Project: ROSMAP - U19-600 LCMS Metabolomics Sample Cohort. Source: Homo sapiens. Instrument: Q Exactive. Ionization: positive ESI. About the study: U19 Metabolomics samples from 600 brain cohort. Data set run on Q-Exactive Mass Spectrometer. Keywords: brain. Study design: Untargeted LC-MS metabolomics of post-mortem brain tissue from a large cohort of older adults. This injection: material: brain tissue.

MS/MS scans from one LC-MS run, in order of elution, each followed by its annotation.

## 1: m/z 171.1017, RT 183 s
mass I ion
55.019 0.08 C3H3O+
55.055 0.86 C4H7+
56.058 0.04
59.050 0.03
67.055 0.24 C5H7+
69.034 0.09 C4H5O+
69.071 0.15 C5H9+
79.055 0.18 C6H7+ loss of C3H8O3
81.070 0.19 C6H9+ loss of C3H6O3
83.050 0.06 C5H7O+ loss of C4H8O2
83.086 0.58 C6H11+ loss of C3H4O3
84.089 0.04
91.055 0.02
93.070 0.05 C7H9+ loss of C2H6O3
95.086 0.02
97.102 1.00 C7H13+ loss of C2H2O3
98.105 0.08
100.113 0.16
101.097 0.02
107.086 0.23 C8H11+ loss of CH2O2 + H2O
108.089 0.03
109.102 0.20 C8H13+ loss of CH2O3
111.081 0.04 C7H11O+ loss of C2H4O2
113.108 0.04
125.096 0.31 C8H13O+ loss of CH2O2
126.100 0.03
130.967 0.03
135.081 0.03
142.147 0.13
148.977 0.03
155.107 0.05
ID: Ion formula C9H15O3+; adduct and structure open. (p = 1.00)

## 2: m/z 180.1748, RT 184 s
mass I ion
107.086 0.05 C8H11+ loss of C4H11N
163.148 1.00 C12H19+ loss of NH3
164.152 0.15
180.175 0.30 C12H22N+ (precursor)
ID: Ion formula C12H22N+; adduct and structure open. (p = 1.00)

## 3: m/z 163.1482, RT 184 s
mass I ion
55.055 0.04 C4H7+
57.071 0.06 C4H9+
69.071 0.03
79.055 0.02
81.070 0.10 C6H9+ loss of C6H10
82.014 0.02
83.086 0.02
84.960 0.01
89.060 0.04
93.070 0.10 C7H9+ loss of C5H10
95.086 0.07 C7H11+ loss of C5H8
100.025 0.05
105.034 0.05
105.070 0.03
107.086 0.73 C8H11+ loss of C4H8
108.089 0.06
116.967 0.03
121.101 0.09 C9H13+ loss of C3H6
135.117 0.06 C10H15+ loss of C2H4
139.982 0.06
140.030 0.03
147.081 0.01
163.148 1.00 C12H19+ (precursor)
ID: Ion formula C12H19+; adduct and structure open. (p = 1.00)

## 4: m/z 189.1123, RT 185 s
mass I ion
55.055 0.23 C4H7+
67.055 0.07 C5H7+
69.034 0.08 C4H5O+
69.071 0.06 C5H9+
81.071 0.13 C6H9+
83.086 0.27 C6H11+
84.045 0.08
88.953 0.08
91.886 0.06
91.889 0.06
97.102 1.00 C7H13+ loss of C2H4O4
98.105 0.11
101.060 0.11 C5H9O2+ loss of C4H8O2
105.963 0.34
107.049 0.08 C7H7O+ loss of C2H10O3
107.086 0.26 C8H11+ loss of CH6O4
109.102 0.10 C8H13+ loss of CH4O4
111.081 0.12 C7H11O+ loss of C2H6O3
121.966 0.16
125.096 0.94 C8H13O+ loss of CH2O2 + H2O
126.100 0.10
130.050 0.17
131.086 0.06
135.080 0.14 C9H11O+ loss of 3 H2O
145.101 0.10
148.977 0.13
149.096 0.06
149.953 0.10
153.091 0.07 C9H13O2+ loss of 2 H2O
166.029 0.10
166.987 0.10
167.977 0.10
170.118 0.09
171.102 0.15 C9H15O3+ loss of H2O
173.096 0.06
189.112 0.42 C9H17O4+ (precursor)
ID: C9H17O4+; most likely C9H16O4 as [M+H]+. No structure assigned. (p = 0.96).
Possible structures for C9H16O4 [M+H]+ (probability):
- Azelaic acid, O=C(O)CCCCCCCC(=O)O (14%)
- not listed (86%)

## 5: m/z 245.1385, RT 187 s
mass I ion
67.055 0.09 C5H7+
69.071 0.08 C5H9+
71.050 0.04 C4H7O+
79.055 0.10 C6H7+
81.071 0.15 C6H9+
83.050 0.04 C5H7O+
93.071 0.12 C7H9+
95.086 0.07 C7H11+
107.049 0.06 C7H7O+
107.086 0.07 C8H11+
109.065 0.09 C7H9O+
111.117 0.09 C8H15+
119.086 0.10 C9H11+
121.101 0.63 C9H13+
122.105 0.06
123.081 0.06 C8H11O+
124.087 0.32
125.060 0.04 C7H9O2+
131.086 0.05 C10H11+
135.117 0.20 C10H15+
139.112 0.33 C9H15O+
145.101 0.17 C11H13+
149.096 0.09 C10H13O+ loss of C2H8O4
163.112 0.38 C11H15O+ loss of CH6O4
164.115 0.05
167.107 0.04 C10H15O2+ loss of C2H6O3
169.086 0.07 C9H13O3+ loss of C3H8O2
173.096 0.05 C12H13O+ loss of H8O4
176.972 0.05
181.122 0.14 C11H17O2+ loss of CH2O2 + H2O
185.117 0.15 C10H17O3+ loss of C2H4O2
191.107 0.07 C12H15O2+ loss of 3 H2O
209.117 0.06 C12H17O3+ loss of 2 H2O
227.128 0.37 C12H19O4+ loss of H2O
228.131 0.07
245.138 1.00 C12H21O5+ (precursor)
ID: Ion formula C12H21O5+; adduct and structure open. (p = 1.00)

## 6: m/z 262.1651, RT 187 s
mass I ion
67.055 0.04 C5H7+
69.071 0.03
79.055 0.05 C6H7+
81.070 0.04 C6H9+
90.977 0.02
93.070 0.04 C7H9+
95.086 0.04
97.065 0.02
107.050 0.02
107.086 0.04 C8H11+
109.102 0.04 C8H13+
111.117 0.04 C8H15+
119.086 0.03
121.101 0.21 C9H13+
122.105 0.02
123.081 0.03
125.060 0.03
135.117 0.08 C10H15+
139.112 0.15 C9H15O+
141.091 0.02
145.101 0.06 C11H13+
163.112 0.15 C11H15O+ loss of CH9NO4
164.930 0.10
167.107 0.02
173.097 0.03
181.122 0.06 C11H17O2+ loss of CH7NO3
185.117 0.05 C10H17O3+ loss of C2H7NO2
191.107 0.04
209.118 0.03
209.154 0.03
227.128 0.27 C12H19O4+ loss of H2O + NH3
228.132 0.04
229.143 0.06
245.138 1.00 C12H21O5+ loss of NH3
246.142 0.14
ID: Ion formula C12H24NO5+; adduct and structure open. (p = 1.00)

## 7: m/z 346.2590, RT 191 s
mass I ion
71.050 0.28 C4H7O+
81.071 0.20 C6H9+
83.050 0.19 C5H7O+
85.065 0.28 C5H9O+
93.070 0.33 C7H9+
95.086 0.21 C7H11+
99.045 1.00 C5H7O2+
107.086 0.51 C8H11+
109.065 0.33 C7H9O+
109.102 0.33 C8H13+
111.081 0.21 C7H11O+
119.086 0.25 C9H11+
123.081 0.28 C8H11O+
125.096 0.33 C8H13O+
127.076 0.75 C7H11O2+
127.112 0.24 C8H15O+
133.101 0.39 C10H13+
135.081 0.24 C9H11O+
135.117 0.38 C10H15+
136.062 0.21
137.096 0.20 C9H13O+
143.107 0.41 C8H15O2+
145.101 0.30 C11H13+
147.117 0.40 C11H15+
153.091 0.77 C9H13O2+
155.107 0.20 C9H15O2+
167.107 0.27 C10H15O2+
175.148 0.52 C13H19+
189.127 0.21 C13H17O+
193.159 0.59
211.133 0.39
211.169 0.22 C13H23O2+
257.190 0.38 C18H25O+ loss of H11NO4
275.201 0.63 C18H27O2+ loss of H9NO3
293.211 0.78 C18H29O3+ loss of 2 H2O + NH3
311.221 0.46
ID: Ion formula C18H36NO5+; adduct and structure open. (p = 0.93)

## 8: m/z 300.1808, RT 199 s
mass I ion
69.071 0.79 C5H9+
74.097 0.29
81.070 0.15 C6H9+
89.060 0.12 C4H9O2+
93.070 0.13 C7H9+
95.086 0.29 C7H11+
97.065 0.12 C6H9O+
99.045 0.27 C5H7O2+
101.060 0.25 C5H9O2+
109.065 0.14 C7H9O+
111.117 0.18 C8H15+
122.027 0.26
123.081 0.16 C8H11O+
125.096 0.09 C8H13O+
127.075 0.11 C7H11O2+
132.011 0.09
135.117 0.24 C10H15+
137.096 0.27 C9H13O+
145.102 0.11 C11H13+
149.060 0.31 C9H9O2+
158.027 0.19
163.112 0.22 C11H15O+
165.091 0.23 C10H13O2+
167.106 0.11 C10H15O2+
179.143 0.18 C12H19O+
181.122 0.09 C11H17O2+
183.102 1.00 C10H15O3+
184.105 0.18
205.122 0.29 C13H17O2+ loss of C2H9NO3
223.133 0.42 C13H19O3+ loss of C2H7NO2
227.128 0.33 C12H19O4+ loss of C3H7NO
229.122 0.11 C15H17O2+ loss of H9NO3
247.133 0.38 C15H19O3+ loss of 2 H2O + NH3
265.143 0.65 C15H21O4+ loss of H2O + NH3
266.147 0.13
283.155 0.38 C15H23O5+ loss of NH3
ID: Ion formula C15H26NO5+; adduct and structure open. (p = 1.00)
